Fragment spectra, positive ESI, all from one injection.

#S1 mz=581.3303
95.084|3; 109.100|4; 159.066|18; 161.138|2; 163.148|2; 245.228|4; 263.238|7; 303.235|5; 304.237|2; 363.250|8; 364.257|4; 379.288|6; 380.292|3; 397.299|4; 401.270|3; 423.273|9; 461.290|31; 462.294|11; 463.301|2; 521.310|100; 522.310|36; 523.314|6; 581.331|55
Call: C29H50NaO10+; most likely C29H50O10 as [M+Na]+. No structure assigned. Confidence 0.96. Retention time: 421 s.
Peak formulas, by exact mass: 581.331 precursor; 521.310 C27H46NaO8+ loss of C2H4O2; 379.288 C23H39O4+; 363.250 C20H36NaO4+; 303.235 C20H31O2+; 245.228 C18H29+; 159.066 C7H11O4+

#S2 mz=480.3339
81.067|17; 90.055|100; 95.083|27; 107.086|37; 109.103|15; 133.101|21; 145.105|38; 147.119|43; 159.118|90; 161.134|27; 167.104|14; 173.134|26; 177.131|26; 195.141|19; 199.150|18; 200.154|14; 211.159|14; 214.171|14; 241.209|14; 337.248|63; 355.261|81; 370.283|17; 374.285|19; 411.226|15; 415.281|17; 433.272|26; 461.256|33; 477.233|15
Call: The ion is C27H46NO6+. Likely class: Steroids and steroid derivatives. Confidence 0.91. Retention time: 362 s.
Peak formulas, by exact mass: 355.261 C24H35O2+; 199.150 C15H19+; 195.141 C12H19O2+; 173.134 C13H17+; 161.134 C12H17+; 159.118 C12H15+; 147.119 C11H15+; 133.101 C10H13+; 109.103 C8H13+; 107.086 C8H11+; 90.055 C3H8NO2+

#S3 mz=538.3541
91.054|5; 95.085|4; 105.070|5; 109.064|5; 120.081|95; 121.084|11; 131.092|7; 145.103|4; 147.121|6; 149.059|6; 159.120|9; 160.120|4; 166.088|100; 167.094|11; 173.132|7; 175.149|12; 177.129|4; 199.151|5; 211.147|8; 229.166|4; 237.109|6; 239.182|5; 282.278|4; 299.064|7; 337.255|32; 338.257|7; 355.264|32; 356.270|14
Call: The ion is C33H48NO5+. Likely class: Steroids and steroid derivatives. Confidence 0.95. Retention time: 386 s.
Peak formulas, by exact mass: 355.264 C24H35O2+; 337.255 C24H33O+; 282.278 C18H36NO+; 239.182 C18H23+; 199.151 C15H19+; 175.149 C13H19+; 173.132 C13H17+; 166.088 C9H12NO2+; 149.059 C9H9O2+; 145.103 C11H13+; 120.081 C8H10N+; 109.064 C7H9O+; 105.070 C8H9+; 91.054 C7H7+

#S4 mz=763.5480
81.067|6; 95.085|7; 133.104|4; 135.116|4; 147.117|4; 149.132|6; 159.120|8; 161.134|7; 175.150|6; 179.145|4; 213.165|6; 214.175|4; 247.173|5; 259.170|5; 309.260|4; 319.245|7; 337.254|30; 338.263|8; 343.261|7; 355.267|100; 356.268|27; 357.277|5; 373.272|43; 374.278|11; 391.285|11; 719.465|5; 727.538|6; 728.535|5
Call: Best ion formula, uncertain: C48H75O7+. Confidence 0.56. Retention time: 409 s.
Peak formulas, by exact mass: 727.538 C48H71O5+ loss of 2 H2O; 391.285 C24H39O4+; 373.272 C24H37O3+; 357.277 C24H37O2+; 355.267 C24H35O2+; 343.261 C23H35O2+; 337.254 C24H33O+; 319.245 C24H31+; 259.170 C17H23O2+; 247.173 C16H23O2+; 213.165 C16H21+; 179.145 C12H19O+; 175.150 C13H19+; 161.134 C12H17+; 149.132 C11H17+; 147.117 C11H15+; 95.085 C7H11+

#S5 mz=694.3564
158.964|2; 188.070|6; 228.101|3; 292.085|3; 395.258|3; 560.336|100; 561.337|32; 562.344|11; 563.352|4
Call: No annotation. Retention time: 386 s.

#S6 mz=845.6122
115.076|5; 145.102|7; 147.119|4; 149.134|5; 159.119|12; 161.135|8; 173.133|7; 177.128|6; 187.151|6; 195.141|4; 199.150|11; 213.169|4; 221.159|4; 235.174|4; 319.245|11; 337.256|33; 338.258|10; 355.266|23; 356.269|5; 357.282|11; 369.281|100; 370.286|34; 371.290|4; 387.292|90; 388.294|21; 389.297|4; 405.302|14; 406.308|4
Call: The ion is C50H85O10+. Likely class: Steroids and steroid derivatives. Confidence 0.99. Retention time: 355 s.
Candidates for C25H42O5 [2M+H]+, with the chance of each: Cholic Acid, Methyl Ester, COC(=O)CCC(C)C1CCC2C3C(O)CC4CC(O)CCC4(C)C3CC(O)C12C: 30%; COC(=O)CCC(C)C1CC(O)C2C3C(O)CC4CC(O)CCC4(C)C3CCC12C: 4%; COC(=O)CCC(C)C1CCC2C3CCC4(O)CC(O)CCC4(C)C3CC(O)C12C: 3%; other: 63%
Peak formulas, by exact mass: 405.302 C25H41O4+; 387.292 C25H39O3+; 369.281 C25H37O2+; 357.282 C24H37O2+; 355.266 C24H35O2+; 337.256 C24H33O+; 319.245 C24H31+; 199.150 C15H19+; 187.151 C14H19+; 177.128 C12H17O+; 173.133 C13H17+; 161.135 C12H17+; 159.119 C12H15+; 149.134 C11H17+; 145.102 C11H13+; 115.076 C6H11O2+

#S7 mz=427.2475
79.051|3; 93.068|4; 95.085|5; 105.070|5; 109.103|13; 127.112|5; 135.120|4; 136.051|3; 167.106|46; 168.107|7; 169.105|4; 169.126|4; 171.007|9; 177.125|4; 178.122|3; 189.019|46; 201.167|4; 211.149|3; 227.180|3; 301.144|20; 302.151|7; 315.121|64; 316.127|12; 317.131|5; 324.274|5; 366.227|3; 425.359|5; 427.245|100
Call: C24H36NaO5+; most likely C24H36O5 as [M+Na]+. No structure assigned. Likely class: Benzene and substituted derivatives. Confidence 0.93. Retention time: 414 s.
Candidates for C24H36O5 [M+Na]+, with the chance of each: CCCCC(CC)COC(=O)c1ccccc1C(=O)OCC(CC)CCC(C)=O (in silico): 8%; 2-O-octanoyl 1-O-octyl benzene-1,2-dicarboxylate, CCCCCCCCOC(=O)c1ccccc1C(=O)OC(=O)CCCCCCC: 5%; other: 87%
Peak formulas, by exact mass: 427.245 precursor; 315.121 C16H20NaO5+; 201.167 C15H21+; 177.125 C10H18NaO+; 127.112 C8H15O+; 109.103 C8H13+

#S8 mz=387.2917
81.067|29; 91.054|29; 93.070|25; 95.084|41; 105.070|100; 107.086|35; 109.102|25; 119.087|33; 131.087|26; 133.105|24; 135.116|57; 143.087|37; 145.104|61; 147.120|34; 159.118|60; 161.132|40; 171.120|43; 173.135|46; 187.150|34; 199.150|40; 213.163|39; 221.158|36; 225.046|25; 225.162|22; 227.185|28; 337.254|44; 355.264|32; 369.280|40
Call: The ion is C25H39O3+. Likely class: Steroids and steroid derivatives. Confidence 1.00. Retention time: 401 s.
Peak formulas, by exact mass: 369.280 C25H37O2+ loss of H2O; 355.264 C24H35O2+ loss of CH4O; 337.254 C24H33O+ loss of CH6O2; 225.162 C17H21+; 213.163 C16H21+; 199.150 C15H19+; 187.150 C14H19+; 173.135 C13H17+; 161.132 C12H17+; 159.118 C12H15+; 143.087 C11H11+; 135.116 C10H15+; 131.087 C10H11+; 119.087 C9H11+; 109.102 C8H13+; 107.086 C8H11+; 105.070 C8H9+; 95.084 C7H11+; 93.070 C7H9+; 91.054 C7H7+

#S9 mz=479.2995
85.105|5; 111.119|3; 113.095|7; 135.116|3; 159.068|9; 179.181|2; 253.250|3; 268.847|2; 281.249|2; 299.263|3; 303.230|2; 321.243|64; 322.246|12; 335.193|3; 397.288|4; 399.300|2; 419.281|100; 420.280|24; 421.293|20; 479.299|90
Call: C25H44NaO7+; most likely C25H44O7 as [M+Na]+. No structure assigned. Confidence 0.95. Retention time: 418 s.
Peak formulas, by exact mass: 479.299 precursor; 159.068 C7H11O4+; 113.095 C7H13O+

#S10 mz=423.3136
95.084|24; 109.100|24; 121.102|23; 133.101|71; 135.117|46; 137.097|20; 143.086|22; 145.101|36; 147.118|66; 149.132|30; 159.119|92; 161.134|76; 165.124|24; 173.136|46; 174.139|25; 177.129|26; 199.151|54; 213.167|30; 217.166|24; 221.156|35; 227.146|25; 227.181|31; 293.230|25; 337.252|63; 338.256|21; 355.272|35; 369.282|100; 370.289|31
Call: Best ion formula, uncertain: C25H43O5+. Likely class: Steroids and steroid derivatives. Confidence 0.80. Retention time: 365 s.
Peak formulas, by exact mass: 369.282 C25H37O2+ loss of 3 H2O; 337.252 C24H33O+ loss of CH10O4; 227.181 C17H23+; 227.146 C16H19O+; 221.156 C14H21O2+; 213.167 C16H21+; 199.151 C15H19+; 177.129 C12H17O+; 161.134 C12H17+; 159.119 C12H15+; 149.132 C11H17+; 147.118 C11H15+; 145.101 C11H13+; 143.086 C11H11+; 137.097 C9H13O+; 135.117 C10H15+; 133.101 C10H13+; 121.102 C9H13+; 109.100 C8H13+

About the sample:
Instrument: maXis
Method: maXis Q-ToF LC-MS/MS
Material: synthetic conjugated bile acid mixture (bile acids CA, CDCA, DCA, HDCA, UDCA, muricholic acids with amino acids)
Run type: standard
Study: Synthetic Conjugated Bile Acid Mixtures qtof
